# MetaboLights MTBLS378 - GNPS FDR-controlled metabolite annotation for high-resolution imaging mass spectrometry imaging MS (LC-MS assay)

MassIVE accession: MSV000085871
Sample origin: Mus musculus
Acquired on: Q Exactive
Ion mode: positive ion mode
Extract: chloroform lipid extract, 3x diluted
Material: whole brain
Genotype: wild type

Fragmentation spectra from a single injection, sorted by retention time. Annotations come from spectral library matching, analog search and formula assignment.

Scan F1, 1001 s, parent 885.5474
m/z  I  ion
81.0706  34
119.0857  33
184.0730  36
203.1794  78  C15H23+
265.2523  39
269.2263  66  C20H29+
339.2893  472  C21H39O3+
625.5193  999
699.5345  37
700.5385  565
Identity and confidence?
Ion C47H82O13P+, likely [M+H]+ of C47H81O13P; structure open. Class: Glycerophospholipids.

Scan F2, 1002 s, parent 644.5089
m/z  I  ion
227.1280  962  C12H19O4+
264.2689  577  C18H34N+
371.2430  437  C20H35O6+
427.3058  999  C24H43O6+
439.3778  656  C27H51O4+
483.3685  352  C28H51O6+
528.5129  246
546.5248  170
609.4728  498  C36H65O7+ loss of H2O + NH3
626.4905  236
What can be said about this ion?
Lipid: HexCer 18:1;O2/12:0 (C36H69NO8, [M+H]+).

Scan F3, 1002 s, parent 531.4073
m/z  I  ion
57.0708  138
71.0863  149  C5H11+
73.0292  135  C3H5O2+
85.1018  134  C6H13+
97.1017  124  C7H13+
105.0009  999  C3H5O2S+
111.1172  121  C8H15+
123.0113  117  C3H7O3S+
345.2094  232  C18H33O4S+
531.4079  77  C30H59O5S+ (precursor)
What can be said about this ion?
C30H58O5S, [M+H]+, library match (level 2). SMILES CCCCCCCCCCCCOC(=O)CCSCCC(=O)OCCCCCCC(O)CCCCC Chain isomers are possible.

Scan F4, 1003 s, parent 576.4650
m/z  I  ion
71.0865  165  C5H11+
83.0860  182  C6H11+
85.1019  156  C6H13+
97.1017  323  C7H13+
105.0009  999  C3H5O2S+
111.1172  283  C8H15+
273.1886  224  C15H29O2S+
291.1987  256  C15H31O3S+
345.2093  491
531.4070  757  C30H59O5S+ loss of C2H7N
What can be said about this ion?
Ion C32H66NO5S+, likely [M+NH4]+ of C32H62O5S; structure open. Class: Carboxylic acids and derivatives.

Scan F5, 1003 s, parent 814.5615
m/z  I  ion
184.0735  242
203.1801  47  C15H23+
269.2266  36
313.2743  70  C19H37O3+
339.2895  283  C21H39O3+
361.2749  23
599.5030  278  C39H67O4+
600.5074  27
625.5193  999
673.5088  31
Identity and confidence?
Level 3: PG 38:5 | C44H77O10P | [M+NH4]+.

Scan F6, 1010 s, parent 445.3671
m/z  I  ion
83.0862  277  C6H11+
97.1016  273  C7H13+
111.1169  316  C8H15+
139.0753  794  C8H11O2+
163.1487  302  C12H19+
193.0856  353  C11H13O3+
289.2889  502  C21H37+
307.2990  658  C21H39O+
359.0280  510
445.3665  999  C29H49O3+ (precursor)
Annotation?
The ion is C29H49O3+.
Chance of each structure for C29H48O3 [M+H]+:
- CC(=CCC1=C(C)C(=O)C2(C)OC2(C)C1=O)CCCC(C)CCCC(C)CCCC(C)C, p=0.07
- Cc1c(C)c2c(c(C=O)c1O)CCC(C)(CCCC(C)CCCC(C)CCCC(C)C)O2, p=0.04
- other, p=0.89

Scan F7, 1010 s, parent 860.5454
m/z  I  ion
184.0735  189
236.0295  147
237.0327  36
313.2742  43  C19H37O3+
314.2775  32
365.3052  38
600.5055  119
675.5347  999
719.4995  54  C42H72O7P+
802.5333  49
Annotation?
PS 42:8, C48H78NO10P, [M+H]+; phosphatidylserine by its class-specific fragments. Sum composition; the individual chains are not resolved.

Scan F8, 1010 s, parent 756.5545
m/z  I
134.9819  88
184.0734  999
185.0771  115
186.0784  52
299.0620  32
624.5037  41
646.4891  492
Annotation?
Fragments are those of a phosphatidylcholine. Mass fits PC 34:3, C42H78NO8P, as [M+H]+.

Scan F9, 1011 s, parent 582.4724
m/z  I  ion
71.0886  67
184.0736  90
221.1175  91  C13H17O3+
235.1336  79  C14H19O3+
235.1698  48  C15H23O2+
249.1848  144  C16H25O2+
253.1433  207  C14H21O4+
277.1798  999  C17H25O3+
295.1903  62  C17H27O4+
309.2061  391  C18H29O4+
Annotation?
Ion C34H64NO6+, likely [M+NH4]+ of C34H60O6; structure open.

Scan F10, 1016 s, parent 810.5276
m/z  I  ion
71.0461  26
184.0734  451
185.0771  42
186.0782  29
203.1794  48  C15H23+
265.2527  28
269.2259  28
339.2893  335  C21H39O3+
374.2683  31
625.5192  999
Best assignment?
[M+H]+ of PS 38:5, C44H76NO10P (rule-based lipid annotation).

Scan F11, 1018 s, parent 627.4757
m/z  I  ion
81.0705  20
95.0862  24
149.0743  166
264.2694  28
265.2730  28
340.2932  49
356.0703  26
420.3836  251
497.4138  999  C30H58O3P+
609.4648  309  C36H66O5P+ loss of H2O
Annotation?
The ion is C36H68O6P+. This ion alone may not settle the call.

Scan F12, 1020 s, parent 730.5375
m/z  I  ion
70.9770  21
70.9813  21
184.0734  999
185.0770  260
186.0780  122
285.2422  29
575.5035  252  C37H67O4+
Best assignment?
PC 32:2, C40H76NO8P, [M+H]+; phosphatidylcholine by its class-specific fragments. Sum composition; the individual chains are not resolved.

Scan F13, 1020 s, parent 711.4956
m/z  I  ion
169.0261  284  C4H10O5P+
189.1639  71  C14H21+
203.1796  114  C15H23+
245.2258  86  C18H29+
269.2265  304  C20H29+
287.2368  301  C20H31O+
313.2737  819  C19H37O3+
343.2633  154  C23H35O2+
367.2846  66  C22H39O4+
599.5033  999  C39H67O4+
Identity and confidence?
Ion C40H72O8P+, likely [M+H]+ of C40H71O8P; structure open. Class: Glycerophospholipids.
Chance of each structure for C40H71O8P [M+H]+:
- CCCCCC=CCC=CCC=CCC=CCCCC(=O)OC(COC(=O)CCCCCCCCCCCCCCC)COP(=O)(O)OC (in silico), p=0.12
- CCCCCC=CCC=CCC=CCC=CCCCC(=O)OC(COC(=O)CCCCCCCCCCCCCCC)COP(=O)(O)CO, p=0.03
- other, p=0.85

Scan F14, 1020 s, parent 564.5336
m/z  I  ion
60.0447  51  C2H6NO+
211.2055  28
247.2419  37
252.2685  193  C17H34N+
264.2686  999  C18H34N+
282.2792  178  C18H36NO+
300.2898  102  C18H38NO2+
534.5244  184  C35H68NO2+ loss of CH2O
546.5247  420  C36H68NO2+ loss of H2O
564.5355  317  C36H70NO3+ (precursor)
Which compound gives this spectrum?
[M+H]+ of Cer 18:1;O2/18:1, C36H69NO3 (rule-based lipid annotation).

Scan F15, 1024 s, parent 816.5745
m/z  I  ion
104.1075  56
184.0734  619
185.0774  36
207.9977  96
339.2900  36
388.2914  39
627.4410  46  C35H64O7P+
627.5358  999  C41H71O4+
647.5031  36
675.5236  356
Annotation?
phosphatidylglycerol (or its isomer BMP); PG 38:4; C44H79O10P; [M+NH4]+.

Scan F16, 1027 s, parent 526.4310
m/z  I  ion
89.0602  315
133.0862  563
177.1128  213
221.1383  31
239.1484  40  C10H23O6+
283.1781  44
327.2008  999  C14H31O8+
385.2739  206
476.5087  35
526.4302  58  C27H60NO8+ (precursor)
Annotation?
Ion C27H60NO8+, likely [M+NH4]+ of C27H56O8; structure open. Class: Organooxygen compounds.
Chance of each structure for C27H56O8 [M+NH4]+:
- CCCCCCCCCCCCCOCCOCCOCCOCCOCCOCCOCCO, p=0.19
- CCCCCCCCCCCC(C)OCCOCCOCCOCCOCCOCCOCCO (in silico), p=0.10
- other, p=0.71

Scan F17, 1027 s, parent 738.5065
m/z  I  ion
184.0733  159
203.1793  50  C15H23+
237.2215  27
269.2265  39
311.2579  278  C19H35O3+
339.2893  34
340.2924  32
361.2729  39
597.4875  999  C39H65O4+
626.5229  87
Which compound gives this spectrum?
The ion is C41H73NO8P+.

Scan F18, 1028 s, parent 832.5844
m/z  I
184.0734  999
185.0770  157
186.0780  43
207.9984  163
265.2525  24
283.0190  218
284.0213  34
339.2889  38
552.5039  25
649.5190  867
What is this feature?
[M+H]+ of PC 40:7, C48H82NO8P (rule-based lipid annotation). Sum composition; the individual chains are not resolved.

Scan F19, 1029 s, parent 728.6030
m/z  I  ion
184.0734  124
264.2686  999  C18H34N+
282.2790  63  C18H36NO+
313.2736  63  C19H37O3+
518.5295  46  C35H68NO+
530.5300  300  C36H68NO+
532.5457  42  C36H70NO+
548.5402  639  C36H70NO2+
599.5035  188  C39H67O4+
710.5931  338  C42H80NO7+ loss of H2O
Annotation?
HexCer 18:1;O2/18:0, C42H81NO8, [M+H]+; hexosylceramide by its class-specific fragments.

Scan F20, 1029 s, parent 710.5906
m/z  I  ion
252.2686  32
264.2687  999  C18H34N+
282.2793  44  C18H36NO+
284.2946  27
518.5299  35
530.5299  282  C36H68NO+
532.5453  70  C36H70NO+
548.5403  145  C36H70NO2+
710.5933  435  C42H80NO7+ (precursor)
Annotation?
The ion is C42H80NO7+. Class: Sphingolipids. Co-elutes with F19, which gives this ion as a fragment: possibly formed in the source.
